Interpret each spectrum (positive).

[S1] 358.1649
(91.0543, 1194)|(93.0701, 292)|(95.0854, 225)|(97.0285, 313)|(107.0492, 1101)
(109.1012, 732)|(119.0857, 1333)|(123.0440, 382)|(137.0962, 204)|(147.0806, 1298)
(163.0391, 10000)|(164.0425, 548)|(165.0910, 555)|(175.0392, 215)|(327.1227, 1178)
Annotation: Ion formula probably C20H24NO5+. Retention time: 501 s.
Peak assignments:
91.0543 = C7H7+
107.0492 = C7H7O+
109.1012 = C8H13+
119.0857 = C9H11+
147.0806 = C10H11O+
163.0391 = C9H7O3+ (C11H17NO2 lost)
165.0910 = C10H13O2+ (C10H11NO3 lost)
327.1227 = C19H19O5+ (CH5N lost)

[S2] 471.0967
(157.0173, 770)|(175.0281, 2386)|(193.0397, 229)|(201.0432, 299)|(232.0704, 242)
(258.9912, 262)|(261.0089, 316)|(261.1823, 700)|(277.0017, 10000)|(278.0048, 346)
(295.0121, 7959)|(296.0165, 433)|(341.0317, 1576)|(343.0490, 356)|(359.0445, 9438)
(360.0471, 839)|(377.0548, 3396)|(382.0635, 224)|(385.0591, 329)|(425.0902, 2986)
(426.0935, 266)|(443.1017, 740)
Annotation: Unassigned. Retention time: 506 s.

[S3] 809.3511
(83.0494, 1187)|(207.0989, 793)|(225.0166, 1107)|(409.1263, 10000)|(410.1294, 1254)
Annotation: No annotation. Retention time: 504 s.

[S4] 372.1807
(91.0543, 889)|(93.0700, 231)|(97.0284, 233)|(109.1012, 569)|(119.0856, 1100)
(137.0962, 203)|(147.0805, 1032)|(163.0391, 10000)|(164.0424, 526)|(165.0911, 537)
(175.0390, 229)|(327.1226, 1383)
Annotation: The ion is C21H26NO5+. Class: Coumarins and derivatives. Retention time: 500 s.
Peak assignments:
91.0543 = C7H7+
109.1012 = C8H13+
119.0856 = C9H11+
147.0805 = C10H11O+
163.0391 = C9H7O3+
165.0911 = C10H13O2+
327.1226 = C19H19O5+ (C2H7N lost)

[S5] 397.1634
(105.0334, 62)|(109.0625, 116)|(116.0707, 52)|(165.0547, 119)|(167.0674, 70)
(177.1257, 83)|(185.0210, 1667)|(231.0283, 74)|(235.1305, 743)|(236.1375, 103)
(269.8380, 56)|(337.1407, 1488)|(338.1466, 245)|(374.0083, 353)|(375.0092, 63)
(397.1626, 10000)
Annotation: C21H26NaO6+; most likely C21H26O6 as [M+Na]+. No structure assigned. Retention time: 507 s.
Chance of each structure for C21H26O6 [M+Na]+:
10% CC(=O)OC(C)(C)C(O)CCC(C)=CCOc1ccc2ccc(=O)oc2c1 (in silico)
9% CC(=O)OC(CCC(C)=CCOc1ccc2ccc(=O)oc2c1)C(C)(C)O (in silico)
81% other
Peak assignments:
109.0625 = C5H10NaO+
165.0547 = C9H9O3+
167.0674 = C7H12NaO3+
177.1257 = C10H18NaO+
185.0210 = C9H6NaO3+
231.0283 = C12H7O5+ (C9H19NaO lost)
235.1305 = C12H20NaO3+ (C9H6O3 lost)
337.1407 = C19H22NaO4+ (C2H4O2 lost)
397.1626 = C21H26NaO6+ precursor

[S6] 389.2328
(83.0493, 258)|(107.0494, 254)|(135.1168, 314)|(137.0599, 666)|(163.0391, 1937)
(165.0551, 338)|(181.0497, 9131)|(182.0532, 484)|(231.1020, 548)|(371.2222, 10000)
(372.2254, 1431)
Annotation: C23H33O5+; most likely C23H32O5 as [M+H]+. No structure assigned. Retention time: 508 s.
Chance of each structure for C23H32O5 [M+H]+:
18% Myrothecisin D, CC1CCC2C(=CCC(O)C2(C)C)C1(C)Cc1c(O)cc(CO)c(C=O)c1O
4% Mer-NF5003E, CC1CCC2C(C)(C)C(O)CCC2(C)C12Cc1c(O)cc(CO)c(C=O)c1O2
78% other
Peak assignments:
137.0599 = C8H9O2+
163.0391 = C9H7O3+
181.0497 = C9H9O4+
231.1020 = C14H15O3+ (C9H18O2 lost)
371.2222 = C23H31O4+ (H2O lost)

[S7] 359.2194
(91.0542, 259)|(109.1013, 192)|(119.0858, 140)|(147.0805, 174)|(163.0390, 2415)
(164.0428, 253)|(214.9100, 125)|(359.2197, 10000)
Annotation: C20H32NaO4+; most likely C20H32O4 as [M+Na]+. No structure assigned. Retention time: 496 s.
Peak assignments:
91.0542 = C7H7+
109.1013 = C8H13+
119.0858 = C9H11+
147.0805 = C10H11O+
163.0390 = C9H7O3+ (C11H25NaO lost)
359.2197 = C20H32NaO4+ precursor

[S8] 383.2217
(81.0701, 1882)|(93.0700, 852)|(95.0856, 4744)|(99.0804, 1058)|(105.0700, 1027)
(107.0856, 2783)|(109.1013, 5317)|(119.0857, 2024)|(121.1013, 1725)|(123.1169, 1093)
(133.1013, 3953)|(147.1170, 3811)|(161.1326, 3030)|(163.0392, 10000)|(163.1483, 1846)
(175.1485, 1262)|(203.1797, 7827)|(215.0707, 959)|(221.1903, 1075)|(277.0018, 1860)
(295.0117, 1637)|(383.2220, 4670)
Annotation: [M+H]+, C24H30O4, C=C1CCC2C(C)(C)C(O)CCC2(C)C1COc1ccc2ccc(=O)oc2c1, 7-[(6-hydroxy-5,5,8a-trimethyl-2-methylidene-3,4,4a,6,7,8-hexahydro-1H-naphthalen-1-yl)methoxy]chromen-2-one [level 2] Could also be 7-[(6-hydroxy-2,5,5,8a-tetramethyl-1,4,4a,6,7,8-hexahydronaphthalen-1-yl)methoxy]chromen-2-one (CC1=CCC2C(C)(C)C(O)CCC2(C)C1COc1ccc2ccc(=O)oc2c1). Compound class: Coumarins and derivatives. Retention time: 503 s.
Peak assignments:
81.0701 = C6H9+
93.0700 = C7H9+
95.0856 = C7H11+
105.0700 = C8H9+
107.0856 = C8H11+
109.1013 = C8H13+
119.0857 = C9H11+
121.1013 = C9H13+
123.1169 = C9H15+
133.1013 = C10H13+
147.1170 = C11H15+
161.1326 = C12H17+
163.0392 = C9H7O3+
163.1483 = C12H19+
175.1485 = C13H19+
203.1797 = C15H23+ (C9H8O4 lost)
215.0707 = C13H11O3+ (C11H20O lost)
383.2220 = C24H31O4+ precursor

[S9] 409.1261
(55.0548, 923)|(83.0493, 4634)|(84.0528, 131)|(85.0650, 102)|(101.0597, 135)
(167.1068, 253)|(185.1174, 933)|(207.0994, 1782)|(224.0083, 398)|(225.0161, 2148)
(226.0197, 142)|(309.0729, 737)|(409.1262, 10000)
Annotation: C21H22O7, seen as [M+Na]+. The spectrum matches [3-hydroxy-3-methyl-1-(7-oxofuro[3,2-g]chromen-9-yl)oxybutan-2-yl] (Z)-2-methylbut-2-enoate, CC=C(C)C(=O)OC(COc1c2occc2cc2ccc(=O)oc12)C(C)(C)O (MSI level 2). The isomer [3-hydroxy-2-methyl-4-(7-oxofuro[3,2-g]chromen-9-yl)oxybutan-2-yl] (Z)-2-methylbut-2-enoate (CC=C(C)C(=O)OC(C)(C)C(O)COc1c2occc2cc2ccc(=O)oc12) fits about as well. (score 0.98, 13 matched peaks) Possibly an in-source product of S3. Retention time: 503 s.
Peak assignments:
55.0548 = C4H7+
83.0493 = C5H7O+
85.0650 = C5H9O+
101.0597 = C5H9O2+
167.1068 = C10H15O2+
185.1174 = C10H17O3+
207.0994 = C10H16NaO3+
225.0161 = C11H6NaO4+ (C10H16O3 lost)
309.0729 = C16H14NaO5+ (C5H8O2 lost)
409.1262 = C21H22NaO7+ precursor

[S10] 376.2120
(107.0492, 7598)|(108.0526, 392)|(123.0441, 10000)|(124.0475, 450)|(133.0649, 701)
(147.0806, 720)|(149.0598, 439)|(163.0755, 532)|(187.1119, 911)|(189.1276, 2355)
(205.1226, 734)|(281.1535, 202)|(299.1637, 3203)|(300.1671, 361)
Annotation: C21H30NO5+; most likely C21H26O5 as [M+NH4]+. No structure assigned. Class: Diarylheptanoids. Retention time: 500 s.
Chance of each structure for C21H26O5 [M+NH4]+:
47% CC(=O)OC(CCCCc1ccc(O)cc1)CCc1ccc(O)c(O)c1
10% CC(=O)OC(CCCCc1ccc(O)c(O)c1)CCc1ccc(O)cc1
43% other
Peak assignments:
107.0492 = C7H7O+
123.0441 = C7H7O2+
133.0649 = C9H9O+
147.0806 = C10H11O+
149.0598 = C9H9O2+
163.0755 = C10H11O2+
187.1119 = C13H15O+ (C8H15NO4 lost)
189.1276 = C13H17O+ (C8H13NO4 lost)
205.1226 = C13H17O2+ (C8H13NO3 lost)
299.1637 = C19H23O3+ (C2H7NO2 lost)

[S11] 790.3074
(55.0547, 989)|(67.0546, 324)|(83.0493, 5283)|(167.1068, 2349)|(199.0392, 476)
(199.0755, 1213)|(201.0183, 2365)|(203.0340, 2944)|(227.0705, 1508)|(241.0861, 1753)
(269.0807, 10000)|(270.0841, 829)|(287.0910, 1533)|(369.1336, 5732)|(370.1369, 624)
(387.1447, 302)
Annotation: C42H48NO14+; most likely C42H44O14 as [M+NH4]+. No structure assigned. Class: Coumarins and derivatives. Retention time: 505 s.
Peak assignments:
55.0547 = C4H7+
83.0493 = C5H7O+
167.1068 = C10H15O2+
199.0392 = C12H7O3+
199.0755 = C13H11O2+
203.0340 = C11H7O4+
227.0705 = C14H11O3+
241.0861 = C15H13O3+
269.0807 = C16H13O4+
287.0910 = C16H15O5+
369.1336 = C21H21O6+

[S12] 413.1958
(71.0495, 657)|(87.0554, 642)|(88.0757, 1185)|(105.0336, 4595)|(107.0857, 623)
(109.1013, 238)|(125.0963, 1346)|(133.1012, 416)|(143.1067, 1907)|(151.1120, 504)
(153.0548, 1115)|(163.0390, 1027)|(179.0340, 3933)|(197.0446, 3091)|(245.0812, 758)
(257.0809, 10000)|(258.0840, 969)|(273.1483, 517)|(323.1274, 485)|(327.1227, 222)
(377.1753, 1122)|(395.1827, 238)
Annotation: The ion is C24H29O6+. Retention time: 502 s.
Peak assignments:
71.0495 = C4H7O+
105.0336 = C7H5O+
107.0857 = C8H11+
125.0963 = C8H13O+
133.1012 = C10H13+
143.1067 = C8H15O2+
151.1120 = C10H15O+
153.0548 = C8H9O3+
163.0390 = C9H7O3+
179.0340 = C9H7O4+
197.0446 = C9H9O5+
245.0812 = C14H13O4+ (C10H16O2 lost)
257.0809 = C15H13O4+ (C9H16O2 lost)
273.1483 = C17H21O3+ (C7H8O3 lost)
323.1274 = C20H19O4+ (C4H10O2 lost)
377.1753 = C24H25O4+ (2 H2O lost)

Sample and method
Acquired on: Q-Exactive plus
Preparation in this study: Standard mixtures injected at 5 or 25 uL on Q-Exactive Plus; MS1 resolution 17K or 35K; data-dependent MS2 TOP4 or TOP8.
Study design: Standard mixtures (NIH and NIST sets) were measured at several concentrations with different Q-Exactive LC-MS settings to develop the MassFuser tool. Blanks and a QC mix are included.
Method: MS1 resolution 35K, TOP4
Run type: standard
Dose: concentration level 1
Material: NIH standard mixture
Dataset: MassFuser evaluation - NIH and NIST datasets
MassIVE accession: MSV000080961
